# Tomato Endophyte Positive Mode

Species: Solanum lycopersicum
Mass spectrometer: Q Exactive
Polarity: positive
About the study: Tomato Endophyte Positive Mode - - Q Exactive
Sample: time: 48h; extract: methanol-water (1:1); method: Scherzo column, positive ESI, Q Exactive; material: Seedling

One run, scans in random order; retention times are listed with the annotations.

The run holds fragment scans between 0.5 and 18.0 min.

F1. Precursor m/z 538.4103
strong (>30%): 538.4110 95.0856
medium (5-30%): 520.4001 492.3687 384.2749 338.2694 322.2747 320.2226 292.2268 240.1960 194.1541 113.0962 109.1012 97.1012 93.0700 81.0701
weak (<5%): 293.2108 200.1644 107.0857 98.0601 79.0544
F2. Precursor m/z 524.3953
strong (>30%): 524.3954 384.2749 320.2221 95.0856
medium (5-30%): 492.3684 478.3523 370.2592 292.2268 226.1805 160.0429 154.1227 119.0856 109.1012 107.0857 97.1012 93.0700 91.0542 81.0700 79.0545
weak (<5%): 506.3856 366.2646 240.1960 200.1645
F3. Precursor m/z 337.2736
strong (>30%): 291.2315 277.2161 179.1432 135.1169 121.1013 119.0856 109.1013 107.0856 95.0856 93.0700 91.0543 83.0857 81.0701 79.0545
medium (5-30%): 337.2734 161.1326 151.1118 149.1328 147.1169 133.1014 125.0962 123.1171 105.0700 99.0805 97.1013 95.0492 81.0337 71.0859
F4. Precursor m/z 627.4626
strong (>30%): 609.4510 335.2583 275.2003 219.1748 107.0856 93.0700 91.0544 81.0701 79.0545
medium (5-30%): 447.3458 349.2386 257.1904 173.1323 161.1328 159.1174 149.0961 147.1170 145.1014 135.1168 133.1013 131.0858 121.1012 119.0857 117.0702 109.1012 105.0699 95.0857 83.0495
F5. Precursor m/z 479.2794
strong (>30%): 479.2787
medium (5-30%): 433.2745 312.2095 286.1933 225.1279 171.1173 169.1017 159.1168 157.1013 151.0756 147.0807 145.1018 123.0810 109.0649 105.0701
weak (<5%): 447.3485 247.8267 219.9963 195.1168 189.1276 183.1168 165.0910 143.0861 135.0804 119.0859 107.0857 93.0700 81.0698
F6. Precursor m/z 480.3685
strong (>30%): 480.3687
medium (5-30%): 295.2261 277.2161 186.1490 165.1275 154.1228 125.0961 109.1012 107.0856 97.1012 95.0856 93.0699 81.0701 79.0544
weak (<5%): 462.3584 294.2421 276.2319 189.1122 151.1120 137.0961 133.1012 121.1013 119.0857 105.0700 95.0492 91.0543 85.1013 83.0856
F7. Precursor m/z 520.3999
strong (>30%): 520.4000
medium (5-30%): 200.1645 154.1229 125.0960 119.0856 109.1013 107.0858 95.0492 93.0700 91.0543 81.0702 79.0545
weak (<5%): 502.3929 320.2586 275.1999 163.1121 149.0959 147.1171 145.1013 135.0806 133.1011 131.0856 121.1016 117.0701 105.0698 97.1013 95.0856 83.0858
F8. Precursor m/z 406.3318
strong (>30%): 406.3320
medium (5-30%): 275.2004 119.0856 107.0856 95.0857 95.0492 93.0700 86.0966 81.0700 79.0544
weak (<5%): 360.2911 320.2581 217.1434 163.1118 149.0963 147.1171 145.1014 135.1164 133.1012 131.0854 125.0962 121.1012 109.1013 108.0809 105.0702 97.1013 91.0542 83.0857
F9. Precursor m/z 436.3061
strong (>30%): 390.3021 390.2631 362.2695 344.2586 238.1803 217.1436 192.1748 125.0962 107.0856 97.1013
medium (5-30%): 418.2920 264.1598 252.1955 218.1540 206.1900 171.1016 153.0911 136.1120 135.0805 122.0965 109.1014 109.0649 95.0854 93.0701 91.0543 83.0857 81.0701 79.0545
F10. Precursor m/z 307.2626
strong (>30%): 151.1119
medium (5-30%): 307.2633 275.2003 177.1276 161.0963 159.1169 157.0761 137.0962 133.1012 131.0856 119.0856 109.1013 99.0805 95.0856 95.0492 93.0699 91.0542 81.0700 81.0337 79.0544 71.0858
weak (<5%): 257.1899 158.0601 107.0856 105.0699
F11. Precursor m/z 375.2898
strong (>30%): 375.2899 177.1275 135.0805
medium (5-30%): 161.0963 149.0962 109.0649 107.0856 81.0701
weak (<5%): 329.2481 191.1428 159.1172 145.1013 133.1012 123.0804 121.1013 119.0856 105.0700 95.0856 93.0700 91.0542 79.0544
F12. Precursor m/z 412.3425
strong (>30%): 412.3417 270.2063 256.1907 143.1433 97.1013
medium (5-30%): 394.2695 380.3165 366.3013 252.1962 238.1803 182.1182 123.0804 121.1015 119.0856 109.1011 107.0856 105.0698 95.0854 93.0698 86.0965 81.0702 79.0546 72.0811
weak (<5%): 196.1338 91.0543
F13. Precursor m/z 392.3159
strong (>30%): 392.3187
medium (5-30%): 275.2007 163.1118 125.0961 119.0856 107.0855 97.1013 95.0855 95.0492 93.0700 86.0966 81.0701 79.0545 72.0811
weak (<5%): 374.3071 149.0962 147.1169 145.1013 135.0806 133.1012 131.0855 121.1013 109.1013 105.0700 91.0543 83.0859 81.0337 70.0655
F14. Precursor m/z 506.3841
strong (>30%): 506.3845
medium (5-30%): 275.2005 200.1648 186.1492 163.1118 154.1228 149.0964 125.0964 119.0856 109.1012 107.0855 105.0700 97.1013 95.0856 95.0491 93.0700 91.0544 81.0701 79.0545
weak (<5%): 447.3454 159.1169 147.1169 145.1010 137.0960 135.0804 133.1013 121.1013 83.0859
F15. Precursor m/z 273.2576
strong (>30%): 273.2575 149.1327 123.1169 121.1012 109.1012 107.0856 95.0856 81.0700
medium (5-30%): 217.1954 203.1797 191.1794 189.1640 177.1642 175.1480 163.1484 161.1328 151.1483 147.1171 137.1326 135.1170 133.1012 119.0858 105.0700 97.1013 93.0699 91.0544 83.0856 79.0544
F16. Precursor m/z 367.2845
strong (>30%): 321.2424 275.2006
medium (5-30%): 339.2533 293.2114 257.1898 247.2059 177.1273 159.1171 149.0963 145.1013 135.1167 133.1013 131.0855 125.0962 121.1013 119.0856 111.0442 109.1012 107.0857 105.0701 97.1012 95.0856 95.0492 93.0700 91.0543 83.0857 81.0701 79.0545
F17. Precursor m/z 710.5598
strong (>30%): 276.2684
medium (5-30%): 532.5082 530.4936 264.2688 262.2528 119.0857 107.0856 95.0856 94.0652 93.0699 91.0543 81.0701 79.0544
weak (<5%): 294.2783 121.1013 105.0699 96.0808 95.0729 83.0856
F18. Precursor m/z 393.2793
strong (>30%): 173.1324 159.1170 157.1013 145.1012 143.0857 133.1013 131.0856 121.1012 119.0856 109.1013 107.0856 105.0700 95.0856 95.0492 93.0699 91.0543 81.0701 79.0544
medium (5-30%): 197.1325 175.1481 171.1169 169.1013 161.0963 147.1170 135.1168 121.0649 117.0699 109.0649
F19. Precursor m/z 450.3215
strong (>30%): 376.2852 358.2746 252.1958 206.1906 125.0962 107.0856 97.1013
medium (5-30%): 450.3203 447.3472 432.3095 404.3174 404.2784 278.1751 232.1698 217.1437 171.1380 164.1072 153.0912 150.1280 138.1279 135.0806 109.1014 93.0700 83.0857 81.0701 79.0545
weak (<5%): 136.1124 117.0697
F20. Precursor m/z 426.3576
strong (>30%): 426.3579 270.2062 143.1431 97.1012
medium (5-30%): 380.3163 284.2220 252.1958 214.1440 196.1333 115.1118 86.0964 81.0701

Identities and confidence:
F1 (538.4103): Ion formula C31H56NO6+; adduct and structure open. Confidence 0.96. RT = 13.9 min.
Assigned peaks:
  m/z 79.0544 C6H7+
  m/z 81.0701 C6H9+
  m/z 93.0700 C7H9+
  m/z 95.0856 C7H11+
  m/z 97.1012 C7H13+
  m/z 98.0601 C5H8NO+
  m/z 107.0857 C8H11+
  m/z 109.1012 C8H13+
  m/z 113.0962 C7H13O+
  m/z 194.1541 C12H20NO+
  m/z 200.1644 C11H22NO2+
  m/z 240.1960 C14H26NO2+
  m/z 292.2268 C18H30NO2+
  m/z 293.2108 C18H29O3+
  m/z 320.2226 C19H30NO3+
  m/z 322.2747 C20H36NO2+
  m/z 338.2694 C20H36NO3+
  m/z 384.2749 C21H38NO5+
  m/z 492.3687 C29H50NO5+ loss of C2H6O
  m/z 520.4001 C31H54NO5+ loss of H2O
  m/z 538.4110 precursor
F2 (524.3953): Ion formula C30H54NO6+; adduct and structure open. Confidence 0.93. RT = 13.6 min.
Assigned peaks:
  m/z 79.0545 C6H7+
  m/z 81.0700 C6H9+
  m/z 91.0542 C7H7+
  m/z 93.0700 C7H9+
  m/z 95.0856 C7H11+
  m/z 97.1012 C7H13+
  m/z 107.0857 C8H11+
  m/z 109.1012 C8H13+
  m/z 119.0856 C9H11+
  m/z 154.1227 C9H16NO+
  m/z 200.1645 C11H22NO2+
  m/z 226.1805 C13H24NO2+
  m/z 240.1960 C14H26NO2+
  m/z 292.2268 C18H30NO2+
  m/z 320.2221 C19H30NO3+
  m/z 366.2646 C21H36NO4+
  m/z 370.2592 C20H36NO5+
  m/z 384.2749 C21H38NO5+
  m/z 478.3523 C28H48NO5+ loss of C2H6O
  m/z 492.3684 C29H50NO5+ loss of CH4O
  m/z 506.3856 C30H52NO5+ loss of H2O
  m/z 524.3954 precursor
F3 (337.2736): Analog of FA 18:3;O; mass difference +42.0470, +C3H6. Ion C21H37O3+, neutral C21H36O3. Likely change: C3H6 more (longer chain). The scaffold is a hypothesis. RT = 14.0 min.
Assigned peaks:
  m/z 71.0859 C5H11+
  m/z 79.0545 C6H7+
  m/z 81.0701 C6H9+
  m/z 83.0857 C6H11+
  m/z 91.0543 C7H7+
  m/z 93.0700 C7H9+
  m/z 95.0492 C6H7O+
  m/z 95.0856 C7H11+
  m/z 97.1013 C7H13+
  m/z 99.0805 C6H11O+
  m/z 105.0700 C8H9+
  m/z 107.0856 C8H11+
  m/z 109.1013 C8H13+
  m/z 119.0856 C9H11+
  m/z 121.1013 C9H13+
  m/z 123.1171 C9H15+
  m/z 125.0962 C8H13O+
  m/z 133.1014 C10H13+
  m/z 135.1169 C10H15+
  m/z 147.1169 C11H15+
  m/z 149.1328 C11H17+
  m/z 151.1118 C10H15O+
  m/z 161.1326 C12H17+
  m/z 179.1432 C12H19O+
  m/z 277.2161 C18H29O2+ loss of C3H8O
  m/z 337.2734 precursor
F4 (627.4626): Best ion formula, uncertain: C39H63O6+. Confidence 0.76. RT = 14.5 min.
Assigned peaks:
  m/z 79.0545 C6H7+
  m/z 81.0701 C6H9+
  m/z 83.0495 C5H7O+
  m/z 91.0544 C7H7+
  m/z 93.0700 C7H9+
  m/z 95.0857 C7H11+
  m/z 105.0699 C8H9+
  m/z 107.0856 C8H11+
  m/z 109.1012 C8H13+
  m/z 117.0702 C9H9+
  m/z 119.0857 C9H11+
  m/z 121.1012 C9H13+
  m/z 131.0858 C10H11+
  m/z 133.1013 C10H13+
  m/z 135.1168 C10H15+
  m/z 145.1014 C11H13+
  m/z 147.1170 C11H15+
  m/z 149.0961 C10H13O+
  m/z 159.1174 C12H15+
  m/z 161.1328 C12H17+
  m/z 173.1323 C13H17+
  m/z 219.1748 C15H23O+
  m/z 257.1904 C18H25O+
  m/z 275.2003 C18H27O2+
  m/z 335.2583 C21H35O3+
  m/z 349.2386 C21H33O4+
  m/z 447.3458 C28H47O4+
  m/z 609.4510 C39H61O5+ loss of H2O
F5 (479.2794): Ion formula C30H39O5+; adduct and structure open. RT = 14.8 min.
Assigned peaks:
  m/z 81.0698 C6H9+
  m/z 93.0700 C7H9+
  m/z 105.0701 C8H9+
  m/z 107.0857 C8H11+
  m/z 109.0649 C7H9O+
  m/z 119.0859 C9H11+
  m/z 123.0810 C8H11O+
  m/z 135.0804 C9H11O+
  m/z 143.0861 C11H11+
  m/z 145.1018 C11H13+
  m/z 147.0807 C10H11O+
  m/z 151.0756 C9H11O2+
  m/z 157.1013 C12H13+
  m/z 159.1168 C12H15+
  m/z 165.0910 C10H13O2+
  m/z 169.1017 C13H13+
  m/z 171.1173 C13H15+
  m/z 183.1168 C14H15+
  m/z 189.1276 C13H17O+
  m/z 195.1168 C15H15+
  m/z 225.1279 C16H17O+
  m/z 286.1933 C19H26O2+•
  m/z 312.2095 C21H28O2+•
  m/z 433.2745 C29H37O3+ loss of CH2O2
  m/z 479.2787 precursor
F6 (480.3685): Best formula C28H49NO5 as [M+H]+; not identified further. RT = 13.9 min.
Assigned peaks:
  m/z 79.0544 C6H7+
  m/z 81.0701 C6H9+
  m/z 83.0856 C6H11+
  m/z 85.1013 C6H13+
  m/z 91.0543 C7H7+
  m/z 93.0699 C7H9+
  m/z 95.0492 C6H7O+
  m/z 95.0856 C7H11+
  m/z 97.1012 C7H13+
  m/z 105.0700 C8H9+
  m/z 107.0856 C8H11+
  m/z 109.1012 C8H13+
  m/z 119.0857 C9H11+
  m/z 121.1013 C9H13+
  m/z 125.0961 C8H13O+
  m/z 133.1012 C10H13+
  m/z 137.0961 C9H13O+
  m/z 151.1120 C10H15O+
  m/z 154.1228 C9H16NO+
  m/z 165.1275 C11H17O+
  m/z 186.1490 C10H20NO2+
  m/z 189.1122 C9H17O4+
  m/z 276.2319 C18H30NO+
  m/z 277.2161 C18H29O2+
  m/z 294.2421 C18H32NO2+
  m/z 295.2261 C18H31O3+
  m/z 462.3584 C28H48NO4+ loss of H2O
  m/z 480.3687 precursor
F7 (520.3999): Ion C31H54NO5+; neutral C31H53NO5, RDBE 6; structure open. RT = 14.7 min.
Assigned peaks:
  m/z 79.0545 C6H7+
  m/z 81.0702 C6H9+
  m/z 83.0858 C6H11+
  m/z 91.0543 C7H7+
  m/z 93.0700 C7H9+
  m/z 95.0492 C6H7O+
  m/z 95.0856 C7H11+
  m/z 97.1013 C7H13+
  m/z 105.0698 C8H9+
  m/z 107.0858 C8H11+
  m/z 109.1013 C8H13+
  m/z 117.0701 C9H9+
  m/z 119.0856 C9H11+
  m/z 121.1016 C9H13+
  m/z 125.0960 C8H13O+
  m/z 131.0856 C10H11+
  m/z 133.1011 C10H13+
  m/z 135.0806 C9H11O+
  m/z 145.1013 C11H13+
  m/z 147.1171 C11H15+
  m/z 149.0959 C10H13O+
  m/z 154.1229 C9H16NO+
  m/z 163.1121 C11H15O+
  m/z 200.1645 C11H22NO2+
  m/z 275.1999 C18H27O2+
  m/z 320.2586 C20H34NO2+
  m/z 520.4000 precursor
F8 (406.3318): Ion formula C25H44NO3+; adduct and structure open. Confidence 0.99. RT = 14.5 min.
Assigned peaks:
  m/z 79.0544 C6H7+
  m/z 81.0700 C6H9+
  m/z 83.0857 C6H11+
  m/z 86.0966 C5H12N+
  m/z 91.0542 C7H7+
  m/z 93.0700 C7H9+
  m/z 95.0492 C6H7O+
  m/z 95.0857 C7H11+
  m/z 97.1013 C7H13+
  m/z 105.0702 C8H9+
  m/z 107.0856 C8H11+
  m/z 108.0809 C7H10N+
  m/z 109.1013 C8H13+
  m/z 119.0856 C9H11+
  m/z 121.1012 C9H13+
  m/z 125.0962 C8H13O+
  m/z 131.0854 C10H11+
  m/z 133.1012 C10H13+
  m/z 135.1164 C10H15+
  m/z 145.1014 C11H13+
  m/z 147.1171 C11H15+
  m/z 149.0963 C10H13O+
  m/z 163.1118 C11H15O+
  m/z 275.2004 C18H27O2+
  m/z 320.2581 C20H34NO2+ loss of C5H10O
  m/z 360.2911 C23H38NO2+ loss of C2H6O
  m/z 406.3320 precursor
F9 (436.3061): Ion formula C25H42NO5+; adduct and structure open. RT = 13.7 min.
Assigned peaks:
  m/z 79.0545 C6H7+
  m/z 81.0701 C6H9+
  m/z 83.0857 C6H11+
  m/z 91.0543 C7H7+
  m/z 93.0701 C7H9+
  m/z 95.0854 C7H11+
  m/z 97.1013 C7H13+
  m/z 107.0856 C8H11+
  m/z 109.0649 C7H9O+
  m/z 109.1014 C8H13+
  m/z 122.0965 C8H12N+
  m/z 125.0962 C8H13O+
  m/z 135.0805 C9H11O+
  m/z 136.1120 C9H14N+
  m/z 153.0911 C9H13O2+
  m/z 171.1016 C9H15O3+
  m/z 192.1748 C13H22N+
  m/z 206.1900 C14H24N+
  m/z 217.1436 C11H21O4+
  m/z 218.1540 C14H20NO+
  m/z 238.1803 C14H24NO2+
  m/z 252.1955 C15H26NO2+
  m/z 264.1598 C15H22NO3+
  m/z 344.2586 C22H34NO2+ loss of C3H8O3
  m/z 362.2695 C22H36NO3+ loss of C3H6O2
  m/z 390.2631 C23H36NO4+ loss of C2H6O
  m/z 390.3021 C24H40NO3+ loss of CH2O2
F10 (307.2626): Ion formula C20H35O2+; adduct and structure open. RT = 14.1 min.
Assigned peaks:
  m/z 71.0858 C5H11+
  m/z 79.0544 C6H7+
  m/z 81.0337 C5H5O+
  m/z 81.0700 C6H9+
  m/z 91.0542 C7H7+
  m/z 93.0699 C7H9+
  m/z 95.0492 C6H7O+
  m/z 95.0856 C7H11+
  m/z 99.0805 C6H11O+
  m/z 105.0699 C8H9+
  m/z 107.0856 C8H11+
  m/z 109.1013 C8H13+
  m/z 119.0856 C9H11+
  m/z 131.0856 C10H11+
  m/z 133.1012 C10H13+
  m/z 137.0962 C9H13O+
  m/z 151.1119 C10H15O+
  m/z 159.1169 C12H15+
  m/z 161.0963 C11H13O+
  m/z 177.1276 C12H17O+
  m/z 307.2633 precursor
F11 (375.2898): Ion formula C24H39O3+; adduct and structure open. Class: Fatty Acyls. Confidence 0.96. RT = 14.0 min.
Assigned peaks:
  m/z 79.0544 C6H7+
  m/z 81.0701 C6H9+
  m/z 91.0542 C7H7+
  m/z 93.0700 C7H9+
  m/z 95.0856 C7H11+
  m/z 105.0700 C8H9+
  m/z 107.0856 C8H11+
  m/z 109.0649 C7H9O+
  m/z 119.0856 C9H11+
  m/z 121.1013 C9H13+
  m/z 123.0804 C8H11O+
  m/z 133.1012 C10H13+
  m/z 135.0805 C9H11O+
  m/z 145.1013 C11H13+
  m/z 149.0962 C10H13O+
  m/z 159.1172 C12H15+
  m/z 161.0963 C11H13O+
  m/z 177.1275 C12H17O+
  m/z 191.1428 C13H19O+
  m/z 329.2481 C22H33O2+ loss of C2H6O
  m/z 375.2899 precursor
F12 (412.3425): Ion formula C24H46NO4+; adduct and structure open. RT = 13.9 min.
Assigned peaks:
  m/z 72.0811 C4H10N+
  m/z 79.0546 C6H7+
  m/z 81.0702 C6H9+
  m/z 86.0965 C5H12N+
  m/z 91.0543 C7H7+
  m/z 93.0698 C7H9+
  m/z 95.0854 C7H11+
  m/z 97.1013 C7H13+
  m/z 105.0698 C8H9+
  m/z 107.0856 C8H11+
  m/z 109.1011 C8H13+
  m/z 119.0856 C9H11+
  m/z 121.1015 C9H13+
  m/z 123.0804 C8H11O+
  m/z 143.1433 C9H19O+
  m/z 182.1182 C10H16NO2+
  m/z 196.1338 C11H18NO2+
  m/z 238.1803 C14H24NO2+
  m/z 252.1962 C15H26NO2+
  m/z 256.1907 C14H26NO3+
  m/z 270.2063 C15H28NO3+
  m/z 366.3013 C22H40NO3+ loss of C2H6O
  m/z 380.3165 C23H42NO3+ loss of CH4O
  m/z 412.3417 precursor
F13 (392.3159): Ion formula C24H42NO3+; adduct and structure open. Confidence 0.98. RT = 14.3 min.
Assigned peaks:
  m/z 70.0655 C4H8N+
  m/z 72.0811 C4H10N+
  m/z 79.0545 C6H7+
  m/z 81.0337 C5H5O+
  m/z 81.0701 C6H9+
  m/z 83.0859 C6H11+
  m/z 86.0966 C5H12N+
  m/z 91.0543 C7H7+
  m/z 93.0700 C7H9+
  m/z 95.0492 C6H7O+
  m/z 95.0855 C7H11+
  m/z 97.1013 C7H13+
  m/z 105.0700 C8H9+
  m/z 107.0855 C8H11+
  m/z 109.1013 C8H13+
  m/z 119.0856 C9H11+
  m/z 121.1013 C9H13+
  m/z 125.0961 C8H13O+
  m/z 131.0855 C10H11+
  m/z 133.1012 C10H13+
  m/z 135.0806 C9H11O+
  m/z 145.1013 C11H13+
  m/z 147.1169 C11H15+
  m/z 149.0962 C10H13O+
  m/z 163.1118 C11H15O+
  m/z 275.2007 C18H27O2+
  m/z 374.3071 C24H40NO2+ loss of H2O
  m/z 392.3187 precursor
F14 (506.3841): Ion formula C30H52NO5+; adduct and structure open. Confidence 0.97. RT = 14.5 min.
Assigned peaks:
  m/z 79.0545 C6H7+
  m/z 81.0701 C6H9+
  m/z 83.0859 C6H11+
  m/z 91.0544 C7H7+
  m/z 93.0700 C7H9+
  m/z 95.0491 C6H7O+
  m/z 95.0856 C7H11+
  m/z 97.1013 C7H13+
  m/z 105.0700 C8H9+
  m/z 107.0855 C8H11+
  m/z 109.1012 C8H13+
  m/z 119.0856 C9H11+
  m/z 121.1013 C9H13+
  m/z 125.0964 C8H13O+
  m/z 133.1013 C10H13+
  m/z 135.0804 C9H11O+
  m/z 137.0960 C9H13O+
  m/z 145.1010 C11H13+
  m/z 147.1169 C11H15+
  m/z 149.0964 C10H13O+
  m/z 154.1228 C9H16NO+
  m/z 159.1169 C12H15+
  m/z 163.1118 C11H15O+
  m/z 186.1492 C10H20NO2+
  m/z 200.1648 C11H22NO2+
  m/z 275.2005 C18H27O2+
  m/z 447.3454 C28H47O4+ loss of C2H5NO
  m/z 506.3845 precursor
F15 (273.2576): Ion formula C20H33+; adduct and structure open. RT = 14.2 min.
Assigned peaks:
  m/z 79.0544 C6H7+
  m/z 81.0700 C6H9+
  m/z 83.0856 C6H11+
  m/z 91.0544 C7H7+
  m/z 93.0699 C7H9+
  m/z 95.0856 C7H11+
  m/z 97.1013 C7H13+
  m/z 105.0700 C8H9+
  m/z 107.0856 C8H11+
  m/z 109.1012 C8H13+
  m/z 119.0858 C9H11+
  m/z 121.1012 C9H13+
  m/z 123.1169 C9H15+
  m/z 133.1012 C10H13+
  m/z 135.1170 C10H15+
  m/z 137.1326 C10H17+
  m/z 147.1171 C11H15+
  m/z 149.1327 C11H17+
  m/z 151.1483 C11H19+
  m/z 161.1328 C12H17+
  m/z 163.1484 C12H19+
  m/z 175.1480 C13H19+ loss of C7H14
  m/z 177.1642 C13H21+ loss of C7H12
  m/z 189.1640 C14H21+ loss of C6H12
  m/z 191.1794 C14H23+ loss of C6H10
  m/z 203.1797 C15H23+ loss of C5H10
  m/z 217.1954 C16H25+ loss of C4H8
  m/z 273.2575 precursor
F16 (367.2845): Likely formula C22H38O4 ([M+H]+, ion C22H39O4+). RT = 13.8 min.
Assigned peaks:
  m/z 79.0545 C6H7+
  m/z 81.0701 C6H9+
  m/z 83.0857 C6H11+
  m/z 91.0543 C7H7+
  m/z 93.0700 C7H9+
  m/z 95.0492 C6H7O+
  m/z 95.0856 C7H11+
  m/z 97.1012 C7H13+
  m/z 105.0701 C8H9+
  m/z 107.0857 C8H11+
  m/z 109.1012 C8H13+
  m/z 111.0442 C6H7O2+
  m/z 119.0856 C9H11+
  m/z 121.1013 C9H13+
  m/z 125.0962 C8H13O+
  m/z 131.0855 C10H11+
  m/z 133.1013 C10H13+
  m/z 135.1167 C10H15+
  m/z 145.1013 C11H13+
  m/z 149.0963 C10H13O+
  m/z 159.1171 C12H15+
  m/z 177.1273 C12H17O+
  m/z 247.2059 C17H27O+
  m/z 293.2114 C18H29O3+ loss of C4H10O
  m/z 321.2424 C20H33O3+ loss of C2H6O
  m/z 339.2533 C20H35O4+ loss of C2H4
F17 (710.5598): Ion formula C41H76NO8+; adduct and structure open. Class: Sphingolipids. RT = 14.4 min.
Assigned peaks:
  m/z 79.0544 C6H7+
  m/z 81.0701 C6H9+
  m/z 83.0856 C6H11+
  m/z 91.0543 C7H7+
  m/z 93.0699 C7H9+
  m/z 94.0652 C6H8N+
  m/z 95.0856 C7H11+
  m/z 96.0808 C6H10N+
  m/z 105.0699 C8H9+
  m/z 107.0856 C8H11+
  m/z 119.0857 C9H11+
  m/z 121.1013 C9H13+
  m/z 262.2528 C18H32N+
  m/z 264.2688 C18H34N+
  m/z 276.2684 C19H34N+
  m/z 294.2783 C19H36NO+
  m/z 530.4936 C35H64NO2+
  m/z 532.5082 C35H66NO2+
F18 (393.2793): Likely formula C27H36O2 ([M+H]+, ion C27H37O2+). Class: Prenol lipids. RT = 13.7 min.
Assigned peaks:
  m/z 79.0544 C6H7+
  m/z 81.0701 C6H9+
  m/z 91.0543 C7H7+
  m/z 93.0699 C7H9+
  m/z 95.0492 C6H7O+
  m/z 95.0856 C7H11+
  m/z 105.0700 C8H9+
  m/z 107.0856 C8H11+
  m/z 109.0649 C7H9O+
  m/z 109.1013 C8H13+
  m/z 117.0699 C9H9+
  m/z 119.0856 C9H11+
  m/z 121.0649 C8H9O+
  m/z 121.1012 C9H13+
  m/z 131.0856 C10H11+
  m/z 133.1013 C10H13+
  m/z 135.1168 C10H15+
  m/z 143.0857 C11H11+
  m/z 145.1012 C11H13+
  m/z 147.1170 C11H15+
  m/z 157.1013 C12H13+
  m/z 159.1170 C12H15+
  m/z 161.0963 C11H13O+
  m/z 169.1013 C13H13+
  m/z 171.1169 C13H15+
  m/z 173.1324 C13H17+
  m/z 175.1481 C13H19+
  m/z 197.1325 C15H17+
Chance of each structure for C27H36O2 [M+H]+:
  37% 3-hydroxy-10'-apo-alpha-carotenal, CC(C=CC=O)=CC=CC=C(C)C=CC=C(C)C=CC1C(C)=CC(O)CC1(C)C
  63% none of these
F19 (450.3215): Ion formula C26H44NO5+; adduct and structure open. Confidence 1.00. RT = 13.9 min.
Assigned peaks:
  m/z 79.0545 C6H7+
  m/z 81.0701 C6H9+
  m/z 83.0857 C6H11+
  m/z 93.0700 C7H9+
  m/z 97.1013 C7H13+
  m/z 107.0856 C8H11+
  m/z 109.1014 C8H13+
  m/z 117.0697 C9H9+
  m/z 125.0962 C8H13O+
  m/z 135.0806 C9H11O+
  m/z 136.1124 C9H14N+
  m/z 138.1279 C9H16N+
  m/z 150.1280 C10H16N+
  m/z 153.0912 C9H13O2+
  m/z 164.1072 C10H14NO+
  m/z 171.1380 C10H19O2+
  m/z 206.1906 C14H24N+
  m/z 217.1437 C11H21O4+
  m/z 232.1698 C15H22NO+
  m/z 252.1958 C15H26NO2+
  m/z 278.1751 C16H24NO3+
  m/z 358.2746 C23H36NO2+ loss of C3H8O3
  m/z 376.2852 C23H38NO3+ loss of C3H6O2
  m/z 404.2784 C24H38NO4+ loss of C2H6O
  m/z 404.3174 C25H42NO3+ loss of CH2O2
  m/z 432.3095 C26H42NO4+ loss of H2O
  m/z 450.3203 precursor
F20 (426.3576): Ion formula C25H48NO4+; adduct and structure open. Confidence 0.95. RT = 14.1 min.
Assigned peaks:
  m/z 81.0701 C6H9+
  m/z 86.0964 C5H12N+
  m/z 97.1012 C7H13+
  m/z 115.1118 C7H15O+
  m/z 143.1431 C9H19O+
  m/z 196.1333 C11H18NO2+
  m/z 214.1440 C11H20NO3+
  m/z 252.1958 C15H26NO2+
  m/z 270.2062 C15H28NO3+
  m/z 284.2220 C16H30NO3+
  m/z 380.3163 C23H42NO3+ loss of C2H6O
  m/z 426.3579 precursor
